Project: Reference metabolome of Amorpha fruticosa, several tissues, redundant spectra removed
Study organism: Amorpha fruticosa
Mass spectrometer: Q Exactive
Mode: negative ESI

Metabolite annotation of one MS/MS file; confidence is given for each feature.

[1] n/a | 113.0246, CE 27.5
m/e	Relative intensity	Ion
55.019	99	C3H3O- loss of C2H2O2
57.035	342	C3H5O- loss of C2O2
67.019	53	C4H3O- loss of CH2O2
68.996	83
69.035	36
71.014	112	C3H3O2- loss of C2H2O
72.993	25
83.014	77	C4H3O2- loss of CH2O
84.022	148
85.030	999	C4H5O2- loss of CO
86.033	51
95.014	34
113.025	269	C5H5O3- precursor
-> Ion formula C5H5O3-; adduct and structure open. (p = 1.00)

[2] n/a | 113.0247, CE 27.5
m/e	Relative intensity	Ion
55.019	82	C3H3O- loss of C2H2O2
57.035	393	C3H5O- loss of C2O2
67.019	21
68.996	262
69.035	114	C4H5O- loss of CO2
71.014	78	C3H3O2- loss of C2H2O
72.009	28
72.993	39
83.014	69	C4H3O2- loss of CH2O
84.022	126
85.030	999	C4H5O2- loss of CO
86.033	47
95.014	26
109.953	22
113.025	563	C5H5O3- precursor
-> Ion formula C5H5O3-; adduct and structure open. (p = 1.00)

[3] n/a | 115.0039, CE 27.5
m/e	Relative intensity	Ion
59.014	48	C2H3O2- loss of C2O2
71.014	999	C3H3O2- loss of CO2
74.025	21
87.009	66	C3H3O3- loss of CO
115.004	87	C4H3O4- precursor
-> Likely formula C4H4O4 ([M-H]-, ion C4H3O4-). (p = 0.99).
Possible structures for C4H4O4 [M-H]- (probability): Fumaric acid, O=C(O)C=CC(=O)O, p=0.31 | 3-hydroxy-4-oxobut-2-enoic acid, O=CC(O)=CC(=O)O, p=0.11 | not listed, p=0.58

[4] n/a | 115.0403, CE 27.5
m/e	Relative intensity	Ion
59.014	444	C2H3O2- loss of C3H4O
67.977	91
71.014	999	C3H3O2- loss of C2H4O
71.050	840	C4H7O- loss of CO2
73.029	123	C3H5O2- loss of C2H2O
74.025	241
97.030	159	C5H5O2- loss of H2O
97.931	157
115.040	686	C5H7O3- precursor
-> Likely formula C5H8O3 ([M-H]-, ion C5H7O3-). (p = 0.95).
Possible structures for C5H8O3 [M-H]- (probability): 5-oxopentanoate, O=CCCCC(=O)O, p=0.34 | not listed, p=0.66

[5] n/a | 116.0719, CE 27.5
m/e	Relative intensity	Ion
59.014	55	C2H3O2- loss of C3H7N
71.014	46	C3H3O2- loss of C2H7N
71.050	216	C4H7O- loss of CH3NO
72.017	24
73.030	999	C3H5O2- loss of C2H5N
99.009	89
99.926	522
116.072	858	C5H10NO2- precursor
-> Ion formula C5H10NO2-; adduct and structure open. (p = 1.00)

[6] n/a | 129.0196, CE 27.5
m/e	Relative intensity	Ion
55.019	154	C3H3O- loss of C2H2O3
57.035	493	C3H5O- loss of C2O3
59.014	104	C2H3O2- loss of C3H2O2
60.023	56
67.019	999	C4H3O- loss of CH2O3
68.998	204
71.014	219	C3H3O2- loss of C2H2O2
72.993	96
73.029	84
83.014	129	C4H3O2- loss of CH2O2
83.050	84
85.030	370	C4H5O2- loss of CO2
87.009	72
88.041	99
111.009	68	C5H3O3- loss of H2O
123.021	79
129.020	363	C5H5O4- precursor
-> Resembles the [M-H-H2O]- spectrum of shikimic acid (O=C(O)C1=CC(O)C(O)C(O)C1, m/z 155.0350); the precursor differs by -C2H2. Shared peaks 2, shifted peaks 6. Ion formula C5H5O4-. The formula is firmer than the structure.

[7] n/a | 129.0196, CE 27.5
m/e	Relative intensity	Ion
55.019	171	C3H3O- loss of C2H2O3
57.035	428	C3H5O- loss of C2O3
67.019	999	C4H3O- loss of CH2O3
68.022	61
68.998	108	C3HO2- loss of C2H4O2
71.014	156	C3H3O2- loss of C2H2O2
83.014	80	C4H3O2- loss of CH2O2
85.030	233	C4H5O2- loss of CO2
88.041	61
101.025	58	C4H5O3- loss of CO
129.020	193	C5H5O4- precursor
-> Ion formula C5H5O4-; adduct and structure open. (p = 1.00)

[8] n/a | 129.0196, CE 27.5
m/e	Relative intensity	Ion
55.019	129	C3H3O- loss of C2H2O3
57.035	431	C3H5O- loss of C2O3
58.030	70
59.014	83	C2H3O2- loss of C3H2O2
67.019	926	C4H3O- loss of CH2O3
68.998	117	C3HO2- loss of C2H4O2
71.014	55	C3H3O2- loss of C2H2O2
72.993	108	C2HO3- loss of C3H4O
73.030	78	C3H5O2- loss of C2O2
85.030	999	C4H5O2- loss of CO2
88.041	414
129.019	271	C5H5O4- precursor
-> Ion formula C5H5O4-; adduct and structure open. (p = 1.00)

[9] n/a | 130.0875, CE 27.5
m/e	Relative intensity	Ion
67.901	8
71.014	16	C3H3O2- loss of C3H9N
73.030	39	C3H5O2- loss of C3H7N
85.030	10	C4H5O2- loss of C2H7N
87.045	20	C4H7O2- loss of C2H5N
130.088	999	C6H12NO2- precursor
-> Likely formula C6H13NO2 ([M-H]-, ion C6H12NO2-). Likely class: Carboxylic acids and derivatives. (p = 0.95)

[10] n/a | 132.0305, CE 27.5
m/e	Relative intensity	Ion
59.014	25
71.014	581	C3H3O2- loss of CH3NO2
72.009	29
72.993	64	C2HO3- loss of C2H5NO
87.009	83	C3H3O3- loss of CH3NO
87.045	22
88.041	999	C3H6NO2- loss of CO2
89.024	39
89.044	22
105.035	20
114.020	51	C4H4NO3- loss of H2O
115.004	540	C4H3O4- loss of NH3
132.031	170	C4H6NO4- precursor
-> C4H7NO4, seen as [M-H]-; assigned to Aspartic acid, NC(CC(=O)O)C(=O)O. Likely class: Carboxylic acids and derivatives. (p = 0.94).
Possible structures for C4H7NO4 [M-H]- (probability): Aspartic acid, NC(CC(=O)O)C(=O)O, p=0.94 | not listed, p=0.06

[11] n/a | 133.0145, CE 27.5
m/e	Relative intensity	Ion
59.014	25
71.014	962	C3H3O2- loss of CH2O3
72.993	202	C2HO3- loss of C2H4O2
87.009	66	C3H3O3- loss of CH2O2
89.025	91	C3H5O3- loss of CO2
115.004	999	C4H3O4- loss of H2O
116.007	25
133.014	209	C4H5O5- precursor
-> Ion formula C4H5O5-; adduct and structure open. (p = 1.00)

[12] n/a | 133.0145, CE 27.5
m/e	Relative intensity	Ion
71.014	797	C3H3O2- loss of CH2O3
72.017	22
72.993	199	C2HO3- loss of C2H4O2
89.024	89	C3H5O3- loss of CO2
115.004	999	C4H3O4- loss of H2O
116.007	34
133.014	191	C4H5O5- precursor
-> Ion formula C4H5O5-; adduct and structure open. Likely class: Hydroxy acids and derivatives. (p = 1.00)

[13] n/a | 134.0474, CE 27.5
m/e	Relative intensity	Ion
65.015	13
68.025	8
70.034	14
71.014	9
75.009	10
85.030	10
92.026	100	C4H2N3- loss of CH2N2
107.036	399	C4H3N4- loss of HCN
108.040	10
134.047	999	C5H4N5- precursor
-> C5H5N5, seen as [M-H]-; assigned to Adenine, Nc1nc[nH]c2ncnc1-2. (p = 0.94).
Possible structures for C5H5N5 [M-H]- (probability): Adenine, Nc1nc[nH]c2ncnc1-2, p=0.94 | not listed, p=0.06

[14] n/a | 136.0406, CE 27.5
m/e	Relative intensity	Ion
69.905	47
91.019	209
93.035	999	C6H5O- loss of HNCO
94.038	25
108.022	36
108.046	20
109.030	33
118.030	653	C7H4NO- loss of H2O
119.033	39
122.038	20
136.041	725	C7H6NO2- precursor
-> Likely formula C7H7NO2 ([M-H]-, ion C7H6NO2-). (p = 0.96).
Possible structures for C7H7NO2 [M-H]- (probability): salicylamide, NC(=O)c1ccccc1O, p=0.15 | 4-Hydroxybenzamide, NC(=O)c1ccc(O)cc1, p=0.12 | 2-(hydroxyiminomethyl)cyclohexa-2,4-dien-1-one, O=C1CC=CC=C1C=NO, p=0.06 | not listed, p=0.67

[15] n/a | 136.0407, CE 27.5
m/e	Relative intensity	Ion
64.019	55	C4H2N- loss of C3H4O2
65.040	32	C5H5- loss of C2HNO2
81.035	18
92.051	64	C6H6N- loss of CO2
93.035	714	C6H5O- loss of HNCO
94.030	19
106.043	43
107.050	39
108.022	65
108.046	29	C6H6NO- loss of CO
109.030	57	C6H5O2- loss of HCN
119.050	72
136.040	999	C7H6NO2- precursor
-> Likely formula C7H7NO2 ([M-H]-, ion C7H6NO2-). (p = 0.99).
Possible structures for C7H7NO2 [M-H]- (probability): 4-Hydroxybenzamide, NC(=O)c1ccc(O)cc1, p=0.07 | 3-hydroxybenzamide, NC(=O)c1cccc(O)c1, p=0.05 | 3-(nitrosomethyl)phenol, O=NCc1cccc(O)c1, p=0.05 | salicylamide, NC(=O)c1ccccc1O, p=0.05 | Salicylaldehyde oxime, O=NCc1ccccc1O, p=0.03 | not listed, p=0.75

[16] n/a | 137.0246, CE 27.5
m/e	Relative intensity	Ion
93.035	999	C6H5O- loss of CO2
94.038	45
108.022	38
137.025	167	C7H5O3- precursor
-> Likely formula C7H6O3 ([M-H]-, ion C7H5O3-). (p = 0.99).
Possible structures for C7H6O3 [M-H]- (probability): Salicylic acid, O=C(O)c1ccccc1O, p=0.31 | 3-hydroxybenzoic acid, O=C(O)c1cccc(O)c1, p=0.11 | 4-Hydroxybenzoic acid, O=C(O)c1ccc(O)cc1, p=0.10 | not listed, p=0.48

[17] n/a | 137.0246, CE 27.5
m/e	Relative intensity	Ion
93.035	999	C6H5O- loss of CO2
94.038	46
108.022	119	C6H4O2-•
137.025	148	C7H5O3- precursor
-> Likely formula C7H6O3 ([M-H]-, ion C7H5O3-). (p = 0.99).
Possible structures for C7H6O3 [M-H]- (probability): Salicylic acid, O=C(O)c1ccccc1O, p=0.31 | 3-hydroxybenzoic acid, O=C(O)c1cccc(O)c1, p=0.11 | 4-Hydroxybenzoic acid, O=C(O)c1ccc(O)cc1, p=0.10 | not listed, p=0.48

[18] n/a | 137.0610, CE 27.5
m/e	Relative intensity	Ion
65.040	19
81.035	47	C5H5O- loss of C3H4O
93.035	847	C6H5O- loss of C2H4O
94.030	216
106.043	286	C7H6O-•
107.051	92	C7H7O- loss of CH2O
108.022	111	C6H4O2-•
109.030	30
119.050	378	C8H7O- loss of H2O
120.054	19
123.033	119
127.040	32
135.045	38
137.061	999	C8H9O2- precursor
-> Ion formula C8H9O2-; adduct and structure open. Likely class: Phenols. (p = 1.00)

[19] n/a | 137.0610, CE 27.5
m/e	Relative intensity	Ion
81.035	33	C5H5O- loss of C3H4O
93.035	249	C6H5O- loss of C2H4O
106.043	299	C7H6O-•
107.051	114	C7H7O- loss of CH2O
108.022	64	C6H4O2-•
109.030	9
119.050	382	C8H7O- loss of H2O
120.054	16
123.033	22
135.046	28
137.061	999	C8H9O2- precursor
-> Ion formula C8H9O2-; adduct and structure open. (p = 1.00)

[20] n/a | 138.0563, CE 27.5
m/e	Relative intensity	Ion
67.019	30
83.014	20
93.035	22
94.038	55
95.050	39
108.022	54
111.009	124
123.033	999	C6H5NO2-•
124.036	32
138.056	756	C7H8NO2- precursor
-> Ion formula C7H8NO2-; adduct and structure open. (p = 1.00)

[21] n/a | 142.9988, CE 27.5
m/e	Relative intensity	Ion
53.003	260	C3HO- loss of C2H2O4
59.014	104	C2H3O2- loss of C3O3
68.998	82	C3HO2- loss of C2H2O3
71.014	628	C3H3O2- loss of C2O3
71.050	92
80.051	230
85.030	92
87.009	129	C3H3O3- loss of C2O2
96.046	131
96.993	263	C4HO3- loss of CH2O2
98.061	110
99.045	112
111.009	122
112.988	373	C4HO4- loss of CH2O
115.004	88	C4H3O4- loss of CO
124.988	743
140.983	118
142.999	999	C5H3O5- precursor
-> Ion formula C5H3O5-; adduct and structure open. (p = 0.99)

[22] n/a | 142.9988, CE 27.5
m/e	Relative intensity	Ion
53.003	261	C3HO- loss of C2H2O4
59.014	79	C2H3O2- loss of C3O3
68.998	60	C3HO2- loss of C2H2O3
70.937	100
71.014	566	C3H3O2- loss of C2O3
80.998	63	C4HO2- loss of CH2O3
87.009	124	C3H3O3- loss of C2O2
96.993	356	C4HO3- loss of CH2O2
112.988	351	C4HO4- loss of CH2O
115.004	65	C4H3O4- loss of CO
124.988	794
140.983	156
142.999	999	C5H3O5- precursor
-> Ion formula C5H3O5-; adduct and structure open. (p = 1.00)

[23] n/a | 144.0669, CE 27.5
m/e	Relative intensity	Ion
58.030	52	C2H4NO- loss of C4H6O2
71.014	241	C3H3O2- loss of C3H7NO
71.050	68	C4H7O- loss of C2H3NO2
72.993	41	C2HO3- loss of C4H9N
73.030	60	C3H5O2- loss of C3H5NO
80.051	207	C5H6N- loss of CH2O2 + H2O
83.051	47	C5H7O- loss of CH3NO2
87.009	100	C3H3O3- loss of C3H7N
96.046	96	C5H6NO- loss of CH4O2
98.061	103	C5H8NO- loss of CH2O2
99.045	43	C5H7O2- loss of CH3NO
100.077	44	C5H10NO- loss of CO2
102.056	73	C4H8NO2- loss of C2H2O
115.004	77
124.040	46
126.056	64	C6H8NO2- loss of H2O
142.051	549
144.067	999	C6H10NO3- precursor
-> Level 4: C6H10NO3-.

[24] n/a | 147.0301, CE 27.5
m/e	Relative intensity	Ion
54.008	53
55.019	51	C3H3O- loss of C2H4O4
57.035	105	C3H5O- loss of C2H2O4
59.014	281	C2H3O2- loss of C3H4O3
68.998	72	C3HO2- loss of C2H6O3
71.014	999	C3H3O2- loss of C2H4O3
72.993	77	C2HO3- loss of C3H6O2
73.030	53	C3H5O2- loss of C2H2O3
75.009	153	C2H3O3- loss of C3H4O2
85.030	445	C4H5O2- loss of CH2O3
99.009	315	C4H3O3- loss of CH4O2
101.024	121	C4H5O3- loss of CH2O2
103.040	69	C4H7O3- loss of CO2
114.087	45
115.004	102	C4H3O4- loss of CH4O
119.050	44
125.027	48
147.031	63	C5H7O5- precursor
-> Ion formula C5H7O5-; adduct and structure open. (p = 1.00)

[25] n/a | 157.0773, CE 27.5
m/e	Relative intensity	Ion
84.993	32
116.051	45	C8H6N- loss of C2H3N
127.004	25
128.051	410	C9H6N- loss of CH3N
130.066	788	C9H8N- loss of HCN
131.070	32
157.077	999	C10H9N2- precursor
-> Likely formula C10H10N2 ([M-H]-, ion C10H9N2-). (p = 0.97).
Possible structures for C10H10N2 [M-H]- (probability): 2-(1H-indol-3-yl)ethanimine, N=CCc1c[nH]c2ccccc12, p=0.14 | not listed, p=0.86

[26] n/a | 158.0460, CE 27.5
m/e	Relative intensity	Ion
57.035	28
84.046	98	C4H6NO- loss of C2H2O3
86.061	902	C4H8NO- loss of C2O3
112.041	999	C5H6NO2- loss of CH2O2
113.044	25
114.056	191	C5H8NO2- loss of CO2
158.046	176	C6H8NO4- precursor
-> Ion formula C6H8NO4-; adduct and structure open. (p = 1.00)

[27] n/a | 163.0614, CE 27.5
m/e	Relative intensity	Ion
59.014	63	C2H3O2- loss of C4H8O3
71.014	800	C3H3O2- loss of C3H8O3
73.030	570	C3H5O2- loss of C3H6O3
81.035	38	C5H5O- loss of CH6O4
83.014	32
85.030	47	C4H5O2- loss of C2H6O3
87.009	409	C3H3O3- loss of C3H8O2
87.045	73	C4H7O2- loss of C2H4O3
89.025	131	C3H5O3- loss of C3H6O2
99.009	62	C4H3O3- loss of C2H8O2
99.045	88	C5H7O2- loss of CH2O2 + H2O
101.024	133	C4H5O3- loss of C2H6O2
102.032	118
117.056	93	C5H9O3- loss of CH2O2
119.035	351	C4H7O4- loss of C2H4O
119.049	73
145.051	136	C6H9O4- loss of H2O
163.061	999	C6H11O5- precursor
-> Ion formula C6H11O5-; adduct and structure open. (p = 1.00)

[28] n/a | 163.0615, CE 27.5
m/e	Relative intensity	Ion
59.014	72	C2H3O2- loss of C4H8O3
71.014	870	C3H3O2- loss of C3H8O3
73.030	408	C3H5O2- loss of C3H6O3
81.035	38	C5H5O- loss of CH6O4
83.014	39	C4H3O2- loss of C2H8O3
85.030	58	C4H5O2- loss of C2H6O3
87.009	429	C3H3O3- loss of C3H8O2
87.045	63	C4H7O2- loss of C2H4O3
89.025	155	C3H5O3- loss of C3H6O2
99.009	53	C4H3O3- loss of C2H8O2
99.045	40	C5H7O2- loss of CH2O2 + H2O
101.025	133	C4H5O3- loss of C2H6O2
102.032	144
117.056	101	C5H9O3- loss of CH2O2
119.035	327	C4H7O4- loss of C2H4O
119.050	77
145.051	106	C6H9O4- loss of H2O
163.061	999	C6H11O5- precursor
-> Ion formula C6H11O5-; adduct and structure open. (p = 1.00)

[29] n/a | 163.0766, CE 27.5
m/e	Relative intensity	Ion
147.046	28
148.053	999	C9H8O2-•
149.056	37
163.077	33	C10H11O2- precursor
-> Ion formula C10H11O2-; adduct and structure open. Likely class: Phenols. (p = 1.00)
